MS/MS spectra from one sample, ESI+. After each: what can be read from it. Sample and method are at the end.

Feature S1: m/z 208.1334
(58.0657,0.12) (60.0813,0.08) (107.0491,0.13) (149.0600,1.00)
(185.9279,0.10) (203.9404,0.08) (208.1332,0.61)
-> Ion formula C12H18NO2+; adduct and structure open. (p = 1.00). Observed at 18 s.
Peak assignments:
  m/z 208.1332 precursor
  m/z 149.0600 C9H9O2+
  m/z 107.0491 C7H7O+
  m/z 60.0813 C3H10N+
  m/z 58.0657 C3H8N+

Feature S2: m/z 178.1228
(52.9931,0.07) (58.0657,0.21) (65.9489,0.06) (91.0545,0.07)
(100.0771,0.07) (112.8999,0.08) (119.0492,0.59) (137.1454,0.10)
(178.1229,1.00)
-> Ion formula C11H16NO+; adduct and structure open. (p = 1.00). Observed at 18 s.
Ranked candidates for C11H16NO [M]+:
  (3-formylphenyl)methyl-trimethylazanium, C[N+](C)(C)Cc1cccc(C=O)c1 0.34
  (2-formylphenyl)methyl-trimethylazanium, C[N+](C)(C)Cc1ccccc1C=O 0.27
  trimethyl(phenacyl)azanium, C[N+](C)(C)CC(=O)c1ccccc1 0.16
  (4-formylphenyl)methyl-trimethylazanium, C[N+](C)(C)Cc1ccc(C=O)cc1 0.04
  other 0.19
Peak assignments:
  m/z 178.1229 precursor
  m/z 119.0492 C8H7O+
  m/z 91.0545 C7H7+
  m/z 58.0657 C3H8N+

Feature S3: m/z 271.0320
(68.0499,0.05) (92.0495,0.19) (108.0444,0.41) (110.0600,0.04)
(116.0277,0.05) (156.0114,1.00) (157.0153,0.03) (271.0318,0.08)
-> Putatively sulfamethizole (C9H10N4O2S2, [M+H]+): O=S(=O)(Nc1nnc(C)s1)c1ccc(N)cc1. Class: Benzene and substituted derivatives. Observed at 148 s.
Peak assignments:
  m/z 271.0318 precursor
  m/z 156.0114 C6H6NO2S+ (*S(=O)(=O)c1ccc(N)cc1)
  m/z 116.0277 C3H6N3S+
  m/z 110.0600 C6H8NO+
  m/z 108.0444 C6H6NO+
  m/z 92.0495 C6H6N+ (*c1ccc(N)cc1)
  m/z 68.0499 C4H6N+

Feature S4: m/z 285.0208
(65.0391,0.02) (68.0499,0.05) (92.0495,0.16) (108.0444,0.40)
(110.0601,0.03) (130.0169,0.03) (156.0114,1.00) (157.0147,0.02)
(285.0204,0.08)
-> Putatively Sulfachloropyridazine (C10H9ClN4O2S, [M+H]+): Nc1ccc(S(=O)(=O)Nc2ccc(Cl)nn2)cc1 Could also be Sulfaclozine (Nc1ccc(S(=O)(=O)Nc2cncc(Cl)n2)cc1). (Benzenoids / Benzene and substituted derivatives). Observed at 169 s.
Peak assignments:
  m/z 285.0204 precursor
  m/z 156.0114 C6H6NO2S+
  m/z 130.0169 C4H5ClN3+
  m/z 110.0601 C6H8NO+
  m/z 108.0444 C6H6NO+
  m/z 92.0495 C6H6N+
  m/z 68.0499 C4H6N+
  m/z 65.0391 C5H5+

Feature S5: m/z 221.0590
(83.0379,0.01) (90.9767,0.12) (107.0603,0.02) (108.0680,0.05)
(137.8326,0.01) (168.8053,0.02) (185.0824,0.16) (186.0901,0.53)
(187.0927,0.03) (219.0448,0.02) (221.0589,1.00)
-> Likely formula C10H9ClN4 ([M+H]+, ion C10H10ClN4+). (p = 0.95). Observed at 171 s.
Ranked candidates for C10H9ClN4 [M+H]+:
  4-N-(6-chloropyridazin-3-yl)benzene-1,4-diamine, Nc1ccc(Nc2ccc(Cl)nn2)cc1 0.29
  4-N-(5-chloropyrimidin-2-yl)benzene-1,4-diamine, Nc1ccc(Nc2ncc(Cl)cn2)cc1 0.04
  Nc1ccc(Nc2nccc(Cl)n2)cc1 (in silico) 0.03
  other 0.64
Peak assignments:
  m/z 221.0589 precursor
  m/z 186.0901 C10H10N4+•
  m/z 185.0824 C10H9N4+
  m/z 108.0680 C6H8N2+•

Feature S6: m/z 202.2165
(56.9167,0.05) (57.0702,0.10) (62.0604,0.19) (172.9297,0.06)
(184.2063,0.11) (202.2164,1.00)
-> Ion formula C12H28NO+; adduct and structure open. (p = 0.99). Observed at 258 s.
Peak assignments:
  m/z 202.2164 precursor
  m/z 184.2063 C12H26N+
  m/z 62.0604 C2H8NO+
  m/z 57.0702 C4H9+

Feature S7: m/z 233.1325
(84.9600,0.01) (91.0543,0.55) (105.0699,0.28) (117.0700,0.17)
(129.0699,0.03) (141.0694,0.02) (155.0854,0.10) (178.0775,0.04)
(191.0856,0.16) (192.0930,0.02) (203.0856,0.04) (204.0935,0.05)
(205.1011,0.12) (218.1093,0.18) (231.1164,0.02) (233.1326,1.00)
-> Ion formula C18H17+; adduct and structure open. (p = 1.00). Observed at 261 s.
Peak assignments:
  m/z 233.1326 precursor
  m/z 218.1093 C17H14+•
  m/z 205.1011 C16H13+
  m/z 203.0856 C16H11+
  m/z 191.0856 C15H11+
  m/z 155.0854 C12H11+
  m/z 129.0699 C10H9+
  m/z 117.0700 C9H9+
  m/z 105.0699 C8H9+
  m/z 91.0543 C7H7+

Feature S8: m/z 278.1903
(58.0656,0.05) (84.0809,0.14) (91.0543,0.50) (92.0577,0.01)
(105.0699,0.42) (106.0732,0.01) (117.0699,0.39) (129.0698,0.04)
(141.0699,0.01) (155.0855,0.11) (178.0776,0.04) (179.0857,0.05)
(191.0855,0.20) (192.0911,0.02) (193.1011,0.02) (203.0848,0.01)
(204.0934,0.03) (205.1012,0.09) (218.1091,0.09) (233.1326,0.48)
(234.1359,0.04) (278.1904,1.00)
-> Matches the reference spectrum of Amitriptyline. Formula C20H23N, ion [M+H]+, structure CN(C)CCC=C1c2ccccc2CCc2ccccc21. Belongs to Benzenoids > Dibenzocycloheptenes. Observed at 261 s.
Peak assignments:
  m/z 278.1904 precursor
  m/z 233.1326 C18H17+
  m/z 218.1091 C17H14+•
  m/z 205.1012 C16H13+ (*C=C1c2ccccc2CCc2ccccc21)
  m/z 193.1011 C15H13+
  m/z 191.0855 C15H11+
  m/z 179.0857 C14H11+
  m/z 155.0855 C12H11+
  m/z 141.0699 C11H9+
  m/z 129.0698 C10H9+
  m/z 117.0699 C9H9+
  m/z 105.0699 C8H9+
  m/z 91.0543 C7H7+ benzyl/tropylium
  m/z 84.0809 C5H10N+
  m/z 58.0656 C3H8N+ dimethyliminium

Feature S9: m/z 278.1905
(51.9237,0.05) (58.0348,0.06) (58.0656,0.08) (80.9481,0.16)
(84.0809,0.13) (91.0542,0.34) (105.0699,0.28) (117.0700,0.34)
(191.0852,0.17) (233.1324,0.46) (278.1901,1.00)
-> Ion formula C20H24N+; adduct and structure open. Class: Dibenzocycloheptenes. (p = 1.00). Observed at 292 s.
Peak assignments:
  m/z 278.1901 precursor
  m/z 233.1324 C18H17+
  m/z 191.0852 C15H11+
  m/z 117.0700 C9H9+
  m/z 105.0699 C8H9+
  m/z 91.0542 C7H7+
  m/z 84.0809 C5H10N+
  m/z 58.0656 C3H8N+

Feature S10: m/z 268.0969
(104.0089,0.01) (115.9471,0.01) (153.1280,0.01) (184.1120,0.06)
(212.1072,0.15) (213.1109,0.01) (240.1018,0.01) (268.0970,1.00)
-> Ion formula C16H14NO3+; adduct and structure open. Class: Coumarins and derivatives. (p = 0.99). Observed at 295 s.
Peak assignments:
  m/z 268.0970 precursor
  m/z 240.1018 C15H14NO2+
  m/z 212.1072 C14H14NO+
  m/z 184.1120 C13H14N+

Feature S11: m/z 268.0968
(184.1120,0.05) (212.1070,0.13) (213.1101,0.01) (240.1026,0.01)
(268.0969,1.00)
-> Ion formula C16H14NO3+; adduct and structure open. Class: Coumarins and derivatives. (p = 0.99). Observed at 325 s.
Ranked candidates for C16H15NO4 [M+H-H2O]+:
  Coumarin 343, O=C(O)c1cc2cc3c4c(c2oc1=O)CCCN4CCC3 0.30
  other 0.70
Peak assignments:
  m/z 268.0969 precursor
  m/z 240.1026 C15H14NO2+
  m/z 212.1070 C14H14NO+
  m/z 184.1120 C13H14N+

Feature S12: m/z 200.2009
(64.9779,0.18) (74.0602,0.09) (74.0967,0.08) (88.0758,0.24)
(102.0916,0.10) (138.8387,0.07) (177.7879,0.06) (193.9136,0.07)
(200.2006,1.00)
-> Likely formula C12H25NO ([M+H]+, ion C12H26NO+). (p = 0.96). Observed at 359 s.
Ranked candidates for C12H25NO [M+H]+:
  Dodecanamide, CCCCCCCCCCCC(N)=O 0.46
  N-decylacetamide, CCCCCCCCCCNC(C)=O 0.05
  other 0.49
Peak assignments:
  m/z 200.2006 precursor
  m/z 102.0916 C5H12NO+
  m/z 88.0758 C4H10NO+
  m/z 74.0967 C4H12N+
  m/z 74.0602 C3H8NO+

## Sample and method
Organism or sample type: Pseudomonas psychrophila
Mass spectrometer: Q Exactive
Preparation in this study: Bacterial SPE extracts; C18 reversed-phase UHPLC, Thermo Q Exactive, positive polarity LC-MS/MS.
Run type: standard
Material: standard mix
Method: C18 RP, positive, Q Exactive
Project: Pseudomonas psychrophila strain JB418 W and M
Tags: bacteria, cheese culture
MassIVE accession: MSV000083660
